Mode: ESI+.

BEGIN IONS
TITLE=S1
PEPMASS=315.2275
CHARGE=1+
156.1385 100 C9H18NO+
72.0811 24 C4H10N+
120.0808 18 C8H10N+
121.0842 13
88.0758 11
86.0965 10 C5H12N+
315.2283 8 C16H31N2O4+ (precursor)
84.0809 8 C5H10N+
243.1704 6
157.1434 5
170.1541 4
70.0654 4 C4H8N+
69.0702 4 C5H9+
88.0393 2
132.1020 2 C6H14NO2+
138.1281 1
144.1022 1
122.0879 1
END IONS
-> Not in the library, but it fragments like H-Leu-Ile-OH (CCC(C)C(NC(=O)C(N)CC(C)C)C(=O)O) offset by +70.0419 = +C4H6O. (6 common, 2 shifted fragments) Likely C16H30N2O4, observed as [M+H]+. The scaffold is a hypothesis. Elutes at 2.1 min.

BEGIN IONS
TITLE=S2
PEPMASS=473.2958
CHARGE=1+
86.0965 100 C5H12N+
72.0811 24 C4H10N+
243.1336 21 C11H19N2O4+
229.1183 19 C10H17N2O4+
185.1649 16 C10H21N2O+
199.1806 14 C11H23N2O+
70.0655 13 C4H8N+
183.1130 9 C9H15N2O2+
197.1287 9 C10H17N2O2+
215.1394 8 C10H19N2O3+
227.1755 8 C12H23N2O2+
213.1595 8 C11H21N2O2+
132.1020 7 C6H14NO2+
242.1500 6 C11H20N3O3+
84.0445 6 C4H6NO+
84.0809 5 C5H10N+
118.0862 5 C5H12NO2+
102.0551 5 C4H8NO2+
END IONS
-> The ion is C22H41N4O7+. (p = 0.99). Elutes at 2.1 min.

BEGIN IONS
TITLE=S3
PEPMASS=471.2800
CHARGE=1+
86.0965 100 C5H12N+
243.1338 54 C11H19N2O4+
215.1392 32 C10H19N2O3+
116.0706 27 C5H10NO2+
229.1548 24 C11H21N2O3+
70.0654 22 C4H8N+
72.0811 13 C4H10N+
242.1500 9 C11H20N3O3+
197.1286 6 C10H17N2O2+
356.2173 6 C17H30N3O5+
84.0808 6 C5H10N+
225.1237 4 C11H17N2O3+
84.0445 4 C4H6NO+
102.0550 4
120.0807 4
101.0710 3
129.1022 3
228.1346 3
END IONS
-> Likely formula C22H38N4O7 ([M+H]+, ion C22H39N4O7+). (p = 0.98). Elutes at 2.1 min.

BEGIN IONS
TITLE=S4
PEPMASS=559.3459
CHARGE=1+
86.0965 100 C5H12N+
240.1343 33 C11H18N3O3+
258.1447 18 C11H20N3O4+
371.2290 13 C17H31N4O5+
199.1805 9 C11H23N2O+
70.0654 8 C4H8N+
343.2340 8 C16H31N4O4+
72.0811 7 C4H10N+
227.1755 5 C12H23N2O2+
87.0998 3
189.1229 3
84.0809 3
173.1284 2
456.3177 2
353.2178 2
201.1234 2
484.3133 2
241.1376 2
END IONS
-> Likely formula C25H46N6O8 ([M+H]+, ion C25H47N6O8+). (p = 0.96). Elutes at 2.2 min.

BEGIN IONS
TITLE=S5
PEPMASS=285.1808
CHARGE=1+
126.0913 100 C7H12NO+
98.0964 50 C6H12N+
140.1070 47 C8H14NO+
285.1795 38 C14H25N2O4+ (precursor)
86.0965 27 C5H12N+
257.1857 21 C13H25N2O3+ (CO lost)
89.0597 20
70.0655 18 C4H8N+
112.1120 18 C7H14N+
72.0811 16 C4H10N+
73.0286 13 C3H5O2+
84.0810 12 C5H10N+
241.1552 11 C12H21N2O3+ (C2H4O lost)
133.0860 11
158.1176 10 C8H16NO2+
81.0700 10 C6H9+
239.1488 10
154.0859 6 C8H12NO2+
END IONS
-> The ion is C14H25N2O4+. Possibly formed in the source. (p = 0.99). Elutes at 2.2 min.

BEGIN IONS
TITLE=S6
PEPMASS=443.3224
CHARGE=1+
86.0965 100 C5H12N+
72.0810 78 C4H10N+
185.1647 35 C10H21N2O+
213.1598 29 C11H21N2O2+
70.0654 29 C4H8N+
73.0287 21 C3H5O2+
231.1704 21 C11H23N2O3+
89.0596 18
84.0808 14 C5H10N+
133.0861 13
120.0807 11 C8H10N+
199.1439 11 C10H19N2O2+
171.1494 10 C9H19N2O+
81.0699 9 C6H9+
116.0706 8 C5H10NO2+
245.1854 8 C12H25N2O3+
93.0699 8 C7H9+
136.0757 8 C8H10NO+
END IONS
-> Likely formula C22H42N4O5 ([M+H]+, ion C22H43N4O5+). (p = 0.95). Elutes at 2.3 min.

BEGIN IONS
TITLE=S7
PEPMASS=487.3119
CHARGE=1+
86.0965 100 C5H12N+
243.1338 27 C11H19N2O4+
215.1392 21 C10H19N2O3+
245.1858 13 C12H25N2O3+
70.0654 12 C4H8N+
199.1806 10 C11H23N2O+
72.0811 9 C4H10N+
197.1284 8 C10H17N2O2+
84.0809 6 C5H10N+
132.1019 5 C6H14NO2+
84.0444 4 C4H6NO+
73.0287 4 C3H5O2+
102.0550 4 C4H8NO2+
242.1500 4
69.0702 4
89.0599 4
225.1237 3
227.1751 3
END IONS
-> Likely formula C23H42N4O7 ([M+H]+, ion C23H43N4O7+). (p = 0.94). Elutes at 2.3 min.

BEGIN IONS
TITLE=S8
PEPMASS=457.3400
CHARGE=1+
86.0965 100 C5H12N+
185.1650 21 C10H21N2O+
72.0811 21 C4H10N+
213.1597 18 C11H21N2O2+
245.1858 15 C12H25N2O3+
199.1805 15 C11H23N2O+
70.0655 14 C4H8N+
227.1754 11 C12H23N2O2+
231.1707 8 C11H23N2O3+
84.0809 7 C5H10N+
69.0701 5 C5H9+
109.0647 5 C7H9O+
116.0704 5 C5H10NO2+
81.0700 5 C6H9+
120.0810 4
132.1018 4
87.1000 4
84.0445 4
END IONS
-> The ion is C23H45N4O5+. (p = 1.00). Elutes at 2.4 min.

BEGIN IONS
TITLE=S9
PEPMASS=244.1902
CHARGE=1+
208.1697 100 C13H22NO+ (2 H2O lost)
226.1803 67 C13H24NO2+ (H2O lost)
244.1906 23 C13H26NO3+ (precursor)
81.0700 10
209.1730 8
95.0855 7
67.0545 6
113.0597 5
227.1836 5
131.0855 4
107.0856 4
180.1747 4 C12H22N+ (CH2O2 + H2O lost)
173.1325 3
86.0965 3
70.0654 3
93.0699 3
79.0545 3
190.1592 3 C13H20N+ (3 H2O lost)
END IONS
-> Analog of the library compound (CC(O)CNCCCCCC(=O)O); mass difference +54.0470, +C4H6. 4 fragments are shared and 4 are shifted. So [M+H]+ of C13H25NO3. The link is tentative. Elutes at 2.4 min.

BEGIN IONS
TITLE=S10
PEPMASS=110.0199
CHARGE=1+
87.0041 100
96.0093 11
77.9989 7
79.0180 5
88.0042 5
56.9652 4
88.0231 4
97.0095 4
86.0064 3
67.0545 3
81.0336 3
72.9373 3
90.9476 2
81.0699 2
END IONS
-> No annotation. Elutes at 2.5 min.

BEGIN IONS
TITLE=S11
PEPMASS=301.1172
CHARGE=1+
241.0971 100 C14H13N2O2+ (C2H4O2 lost)
283.1073 59 C16H15N2O3+ (H2O lost)
255.1127 32 C15H15N2O2+ (CH2O2 lost)
226.0737 25 C13H10N2O2+•
229.0973 18 C13H13N2O2+ (C3H4O2 lost)
89.0597 13
240.0891 11 C14H12N2O2+•
213.1023 9 C13H13N2O+ (C3H4O3 lost)
227.1183 7 C14H15N2O+ (C2H2O3 lost)
242.1002 6
301.1181 6 C16H17N2O4+ (precursor)
55.0183 6 C3H3O+
133.0858 5
284.1102 5
226.1806 5
283.1733 5
208.1691 5
81.0700 4 C6H9+
END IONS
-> The ion is C16H17N2O4+. (p = 1.00). Elutes at 2.5 min.

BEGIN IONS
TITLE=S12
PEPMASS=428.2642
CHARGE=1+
86.0966 100
109.0650 72 C7H9O+
131.0857 70 C10H11+
93.0700 66 C7H9+
79.0543 65 C6H7+
95.0856 64 C7H11+
81.0701 61 C6H9+
119.0855 60 C9H11+
91.0542 56 C7H7+
70.0655 56
72.0810 53
105.0700 52 C8H9+
117.0701 52 C9H9+
156.1384 51 C9H18NO+
95.0492 50 C6H7O+
81.0337 50 C5H5O+
67.0546 46 C5H7+
428.2597 45 C22H38NO7+ (precursor)
END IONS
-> The ion is C22H38NO7+. (p = 1.00). Elutes at 2.6 min.

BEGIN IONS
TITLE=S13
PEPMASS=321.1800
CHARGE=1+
168.1020 100 C9H14NO2+
150.0914 71 C9H12NO+
178.0863 53 C10H12NO2+
108.0808 52 C7H10N+
126.0913 46 C7H12NO+
303.1699 33 C17H23N2O3+ (H2O lost)
275.1752 32 C16H23N2O2+ (CH2O2 lost)
196.0968 26 C10H14NO3+
83.0856 19 C6H11+
136.0757 16 C8H10NO+
55.0547 11 C4H7+
93.0699 9 C7H9+
293.1857 9 C16H25N2O3+ (CO lost)
81.0701 9 C6H9+
135.0802 8 C9H11O+
79.0543 7 C6H7+
109.0649 7 C7H9O+
95.0857 7 C7H11+
END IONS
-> Likely formula C17H24N2O4 ([M+H]+, ion C17H25N2O4+). (p = 0.89). Elutes at 2.6 min.

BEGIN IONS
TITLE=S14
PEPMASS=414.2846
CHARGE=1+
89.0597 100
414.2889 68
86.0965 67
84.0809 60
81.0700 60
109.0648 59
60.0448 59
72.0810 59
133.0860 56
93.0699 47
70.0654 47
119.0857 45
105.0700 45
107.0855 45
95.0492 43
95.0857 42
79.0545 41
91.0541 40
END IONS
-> Not annotated. Elutes at 2.6 min.

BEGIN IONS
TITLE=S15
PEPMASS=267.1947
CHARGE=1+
249.1851 100 C16H25O2+ (H2O lost)
73.0287 93
81.0700 71 C6H9+
89.0597 70
95.0855 60 C7H11+
93.0700 50 C7H9+
107.0856 45 C8H11+
121.1012 43
123.0804 42 C8H11O+
79.0544 41 C6H7+
119.0855 39 C9H11+
105.0699 34 C8H9+
71.0494 33 C4H7O+
67.0546 33 C5H7+
91.0543 32 C7H7+
133.1011 32 C10H13+
231.1384 31
133.0860 31
END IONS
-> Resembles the [M+H-H2O]+ spectrum of FA 18:3;O2 (m/z 293.2111); the precursor differs by -C2H2. 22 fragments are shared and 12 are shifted. Ion formula C16H27O3+. Treat the relationship as a lead only. Elutes at 2.7 min.

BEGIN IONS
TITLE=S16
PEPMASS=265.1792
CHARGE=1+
247.1694 100 C16H23O2+ (H2O lost)
81.0700 82 C6H9+
131.0856 70 C10H11+
145.1012 70 C11H13+
95.0856 70 C7H11+
119.0855 69 C9H11+
265.1799 66 C16H25O3+ (precursor)
93.0700 61 C7H9+
105.0699 59 C8H9+
123.0804 56 C8H11O+
91.0542 56 C7H7+
67.0546 55 C5H7+
133.1012 53 C10H13+
107.0856 50 C8H11+
135.0806 47 C9H11O+
109.0649 46 C7H9O+
79.0544 44 C6H7+
95.0492 42 C6H7O+
END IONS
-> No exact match. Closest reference: FA 18:3;O2 ([M+H-H2O]+ 293.2111), shifted by -28.0313 (-C2H4). (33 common, 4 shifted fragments) That gives C16H25O3+. The formula is firmer than the structure. Elutes at 2.7 min.

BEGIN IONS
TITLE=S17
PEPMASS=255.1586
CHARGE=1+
219.1381 100 C14H19O2+ (2 H2O lost)
201.1273 75 C14H17O+ (3 H2O lost)
135.0803 69 C9H11O+
121.0648 68 C8H9O+
255.1578 56 C14H23O4+ (precursor)
173.1325 53 C13H17+ (CH6O4 lost)
81.0700 50 C6H9+
95.0855 42 C7H11+
183.1168 40 C14H15+ (H8O4 lost)
237.1477 35 C14H21O3+ (H2O lost)
191.1429 32
87.0441 28
93.0699 27 C7H9+
107.0492 27 C7H7O+
117.0698 25 C9H9+
159.1169 25 C12H15+ (C2H8O4 lost)
107.0854 24 C8H11+
67.0545 23 C5H7+
END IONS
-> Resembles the [M+H-H2O]+ spectrum of FA 18:2;O3 (m/z 311.2217); the precursor differs by -C4H8. 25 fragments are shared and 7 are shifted. That gives C14H23O4+. The scaffold is a hypothesis. Elutes at 2.7 min.

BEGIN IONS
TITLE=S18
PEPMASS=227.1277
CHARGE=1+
163.1117 100 C11H15O+ (CH2O2 + H2O lost)
227.1274 90 C12H19O4+ (precursor)
135.1167 67 C10H15+ (C2H4O4 lost)
95.0855 44 C7H11+
145.1012 38 C11H13+ (CH6O4 lost)
81.0700 32 C6H9+
93.0699 29 C7H9+
107.0855 26 C8H11+
121.1012 26
209.1533 25
181.1220 22 C11H17O2+ (CH2O2 lost)
67.0545 19 C5H7+
79.0544 18 C6H7+
97.0649 18 C6H9O+
71.0494 16 C4H7O+
119.0857 13 C9H11+
69.0701 13 C5H9+
83.0856 13 C6H11+
END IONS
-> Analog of Dodecanedioic acid (O=C(O)CCCCCCCCCCC(=O)O); mass difference -4.0313, -H4. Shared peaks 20, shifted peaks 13. Formula C12H18O4, [M+H]+. The link is tentative. Elutes at 2.8 min.

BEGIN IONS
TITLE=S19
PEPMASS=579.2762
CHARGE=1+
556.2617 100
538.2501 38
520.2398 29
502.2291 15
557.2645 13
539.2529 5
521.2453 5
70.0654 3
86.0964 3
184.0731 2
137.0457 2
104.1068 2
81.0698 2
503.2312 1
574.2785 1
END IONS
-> Not annotated. Elutes at 3.0 min.

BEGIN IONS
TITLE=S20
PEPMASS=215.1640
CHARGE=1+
95.0855 100 C7H11+
81.0700 43 C6H9+
161.1324 25 C12H17+ (3 H2O lost)
67.0545 25 C5H7+
109.1011 22 C8H13+
69.0701 17 C5H9+
83.0856 17 C6H11+
119.0854 11 C9H11+ (C3H12O3 lost)
85.0648 10 C5H9O+
97.0648 10 C6H9O+
133.1010 10 C10H13+ (C2H10O3 lost)
179.1429 9 C12H19O+ (2 H2O lost)
55.0547 8 C4H7+
93.0699 6 C7H9+
137.1324 6 C10H17+ (C2H6O3 lost)
105.0698 6 C8H9+
135.1167 6 C10H15+ (C2H8O3 lost)
79.0543 5 C6H7+
END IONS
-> The ion is C12H23O3+. (p = 1.00). Elutes at 3.1 min.

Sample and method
Source given for the study: environmental samples
Instrument: Q Exactive
Preparation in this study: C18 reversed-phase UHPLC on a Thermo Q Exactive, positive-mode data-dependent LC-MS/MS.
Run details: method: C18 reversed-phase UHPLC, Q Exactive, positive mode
Data set: EMP 500 Metabolomics
